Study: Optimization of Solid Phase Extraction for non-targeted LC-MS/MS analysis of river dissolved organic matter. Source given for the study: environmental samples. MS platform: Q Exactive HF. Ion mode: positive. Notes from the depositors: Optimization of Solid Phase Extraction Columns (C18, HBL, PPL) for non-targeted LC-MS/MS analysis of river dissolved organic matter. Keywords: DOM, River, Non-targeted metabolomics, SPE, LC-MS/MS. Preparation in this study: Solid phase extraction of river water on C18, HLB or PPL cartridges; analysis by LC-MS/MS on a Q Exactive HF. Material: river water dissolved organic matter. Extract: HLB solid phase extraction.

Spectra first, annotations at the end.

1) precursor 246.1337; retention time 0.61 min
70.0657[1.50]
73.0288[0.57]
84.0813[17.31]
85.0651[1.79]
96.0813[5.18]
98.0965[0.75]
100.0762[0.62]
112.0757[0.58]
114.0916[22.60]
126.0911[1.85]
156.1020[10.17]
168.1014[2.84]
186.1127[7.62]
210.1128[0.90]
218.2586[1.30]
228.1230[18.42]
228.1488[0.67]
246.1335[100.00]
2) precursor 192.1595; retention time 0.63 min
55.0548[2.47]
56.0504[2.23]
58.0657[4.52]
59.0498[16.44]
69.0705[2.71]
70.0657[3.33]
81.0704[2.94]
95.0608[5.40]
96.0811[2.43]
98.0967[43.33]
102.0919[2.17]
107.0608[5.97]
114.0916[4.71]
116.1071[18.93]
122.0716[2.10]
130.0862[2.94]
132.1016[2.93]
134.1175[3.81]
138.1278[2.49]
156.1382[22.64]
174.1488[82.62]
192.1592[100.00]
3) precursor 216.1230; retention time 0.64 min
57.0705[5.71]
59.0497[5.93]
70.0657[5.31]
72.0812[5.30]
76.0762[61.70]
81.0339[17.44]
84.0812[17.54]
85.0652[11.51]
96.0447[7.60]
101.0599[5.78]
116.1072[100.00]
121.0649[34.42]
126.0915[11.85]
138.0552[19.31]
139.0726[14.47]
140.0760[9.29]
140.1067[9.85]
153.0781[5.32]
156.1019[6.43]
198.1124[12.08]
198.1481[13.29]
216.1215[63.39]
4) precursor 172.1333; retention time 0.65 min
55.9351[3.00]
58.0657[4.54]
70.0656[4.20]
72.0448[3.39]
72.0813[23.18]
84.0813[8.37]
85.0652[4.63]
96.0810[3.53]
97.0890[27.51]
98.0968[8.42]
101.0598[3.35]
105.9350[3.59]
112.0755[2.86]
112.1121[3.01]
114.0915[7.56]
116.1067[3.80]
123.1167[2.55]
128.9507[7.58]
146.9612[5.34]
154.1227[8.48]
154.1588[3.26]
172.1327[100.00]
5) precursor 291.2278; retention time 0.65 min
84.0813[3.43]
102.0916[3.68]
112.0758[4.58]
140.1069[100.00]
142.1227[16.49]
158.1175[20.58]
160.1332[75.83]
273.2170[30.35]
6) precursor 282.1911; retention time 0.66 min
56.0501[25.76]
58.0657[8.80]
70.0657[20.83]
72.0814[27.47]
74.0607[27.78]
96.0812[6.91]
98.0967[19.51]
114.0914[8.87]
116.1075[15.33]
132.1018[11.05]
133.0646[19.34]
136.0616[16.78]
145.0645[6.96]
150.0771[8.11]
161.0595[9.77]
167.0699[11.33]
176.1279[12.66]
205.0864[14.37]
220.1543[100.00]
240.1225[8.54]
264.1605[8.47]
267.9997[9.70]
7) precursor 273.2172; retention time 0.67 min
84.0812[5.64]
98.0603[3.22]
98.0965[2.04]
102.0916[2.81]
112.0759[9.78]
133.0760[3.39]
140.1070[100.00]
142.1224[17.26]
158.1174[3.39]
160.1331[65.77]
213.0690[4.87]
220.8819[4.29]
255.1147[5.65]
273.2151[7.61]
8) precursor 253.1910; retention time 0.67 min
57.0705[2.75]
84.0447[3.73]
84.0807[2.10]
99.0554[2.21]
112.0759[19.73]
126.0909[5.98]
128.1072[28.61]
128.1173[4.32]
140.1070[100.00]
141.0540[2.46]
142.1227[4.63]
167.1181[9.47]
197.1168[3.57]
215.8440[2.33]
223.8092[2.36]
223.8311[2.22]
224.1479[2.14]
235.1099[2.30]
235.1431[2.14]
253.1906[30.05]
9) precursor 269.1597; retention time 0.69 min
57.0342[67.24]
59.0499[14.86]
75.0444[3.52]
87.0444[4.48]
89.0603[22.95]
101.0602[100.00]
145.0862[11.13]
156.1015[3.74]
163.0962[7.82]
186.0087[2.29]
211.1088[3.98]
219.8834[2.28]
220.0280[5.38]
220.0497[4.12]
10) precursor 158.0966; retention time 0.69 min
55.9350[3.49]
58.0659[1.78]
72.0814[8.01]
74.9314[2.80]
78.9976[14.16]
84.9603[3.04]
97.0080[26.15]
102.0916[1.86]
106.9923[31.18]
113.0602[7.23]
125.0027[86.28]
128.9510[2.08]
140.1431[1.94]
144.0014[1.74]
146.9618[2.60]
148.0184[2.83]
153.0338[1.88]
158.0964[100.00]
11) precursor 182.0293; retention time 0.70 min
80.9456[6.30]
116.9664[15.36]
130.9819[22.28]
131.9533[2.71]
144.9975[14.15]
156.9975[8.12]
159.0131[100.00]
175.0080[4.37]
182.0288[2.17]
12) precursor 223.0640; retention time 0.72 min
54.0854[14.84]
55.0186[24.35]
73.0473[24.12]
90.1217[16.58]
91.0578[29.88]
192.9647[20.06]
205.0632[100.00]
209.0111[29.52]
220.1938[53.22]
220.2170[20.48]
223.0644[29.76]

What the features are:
1 (246.1337): Ion formula C11H20NO5+; adduct and structure open.
Peaks: 246.1335: C11H20NO5+ (precursor) | 228.1230: C11H18NO4+ (H2O lost) | 186.1127: C9H16NO3+ (C2H4O2 lost) | 168.1014: C9H14NO2+ (C2H6O3 lost) | 156.1020: C8H14NO2+ (C3H6O3 lost) | 126.0911: C7H12NO+ | 114.0916: C6H12NO+ | 96.0813: C6H10N+ | 85.0651: C5H9O+ | 84.0813: C5H10N+ | 70.0657: C4H8N+
2 (192.1595): C9H21NO3, [M+H]+: Triisopropanolamine or an isomer (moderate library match). CC(O)CN(CC(C)O)CC(C)O.
Peaks: 192.1592: C9H22NO3+ (precursor) | 174.1488: C9H20NO2+ (H2O lost) | 156.1382: C9H18NO+ (2 H2O lost) | 138.1278: C9H16N+ (3 H2O lost) | 116.1071: C6H14NO+ (C3H8O2 lost) | 114.0916: C6H12NO+ (C3H10O2 lost) | 98.0967: C6H12N+ (C3H10O3 lost) | 96.0811: C6H10N+ (C3H12O3 lost) | 81.0704: C6H9+ | 59.0498: C3H7O+
3 (216.1230): Not annotated.
4 (172.1333): Ion formula C9H18NO2+; adduct and structure open.
Peaks: 172.1327: C9H18NO2+ (precursor) | 154.1227: C9H16NO+ (H2O lost) | 116.1067: C6H14NO+ (C3H4O lost) | 114.0915: C6H12NO+ (C3H6O lost) | 112.1121: C7H14N+ (C2H4O2 lost) | 112.0755: C6H10NO+ (C3H8O lost) | 101.0598: C5H9O2+ (C4H9N lost) | 98.0968: C6H12N+ (C3H6O2 lost) | 96.0810: C6H10N+ (C3H8O2 lost) | 85.0652: C5H9O+ (C4H9NO lost) | 84.0813: C5H10N+ (C4H8O2 lost) | 72.0813: C4H10N+ | 72.0448: C3H6NO+ | 70.0656: C4H8N+ | 58.0657: C3H8N+
5 (291.2278): Likely formula C14H30N2O4 ([M+H]+, ion C14H31N2O4+).
Peaks: 273.2170: C14H29N2O3+ (H2O lost) | 160.1332: C8H18NO2+ | 158.1175: C8H16NO2+ | 142.1227: C8H16NO+ | 140.1069: C8H14NO+ | 112.0758: C6H10NO+
6 (282.1911): Likely formula C12H27NO6 ([M+H]+, ion C12H28NO6+). (p = 0.94).
Ranked candidates for C12H27NO6 [M+H]+: 2-[2-[bis[2-(2-hydroxyethoxy)ethyl]amino]ethoxy]ethanol, OCCOCCN(CCOCCO)CCOCCO (50%) | other (50%)
Peaks: 220.1543: C10H22NO4+ (C2H6O2 lost) | 176.1279: C8H18NO3+ | 150.0771: C5H12NO4+ | 145.0645: C10H9O+ | 136.0616: C4H10NO4+ | 133.0646: C9H9O+ | 132.1018: C6H14NO2+ | 116.1075: C6H14NO+ | 114.0914: C6H12NO+ | 98.0967: C6H12N+ | 96.0812: C6H10N+ | 74.0607: C3H8NO+ | 72.0814: C4H10N+ | 70.0657: C4H8N+ | 58.0657: C3H8N+ | 56.0501: C3H6N+
7 (273.2172): Ion formula C14H29N2O3+; adduct and structure open. (p = 0.97).
Peaks: 273.2151: C14H29N2O3+ (precursor) | 160.1331: C8H18NO2+ | 142.1224: C8H16NO+ | 140.1070: C8H14NO+ | 112.0759: C6H10NO+ | 84.0812: C5H10N+
8 (253.1910): Ion formula C14H25N2O2+; adduct and structure open.
Peaks: 253.1906: C14H25N2O2+ (precursor) | 167.1181: C9H15N2O+ (C5H10O lost) | 142.1227: C8H16NO+ | 140.1070: C8H14NO+ | 128.1072: C7H14NO+ | 126.0909: C7H12NO+ | 112.0759: C6H10NO+
9 (269.1597): Likely formula C11H24O7 ([M+H]+, ion C11H25O7+).
Ranked candidates for C11H24O7 [M+H]+: 1,3-bis[2-(2-hydroxyethoxy)ethoxy]propan-2-ol, OCCOCCOCC(O)COCCOCCO (21%) | 2-[2-[2,3-bis(2-hydroxyethoxy)propoxy]ethoxy]ethanol, OCCOCCOCC(COCCO)OCCO (9%) | 2-[2-[1,3-bis(2-hydroxyethoxy)propan-2-yloxy]ethoxy]ethanol, OCCOCCOC(COCCO)COCCO (7%) | OCCOCCOCC(CO)OCCOCCO (in silico) (3%) | other (60%)
Peaks: 163.0962: C7H15O4+ | 145.0862: C7H13O3+ | 101.0602: C5H9O2+ | 89.0603: C4H9O2+ | 87.0444: C4H7O2+ | 59.0499: C3H7O+ | 57.0342: C3H5O+
10 (158.0966): No annotation.
11 (182.0293): No annotation.
12 (223.0640): Unknown.
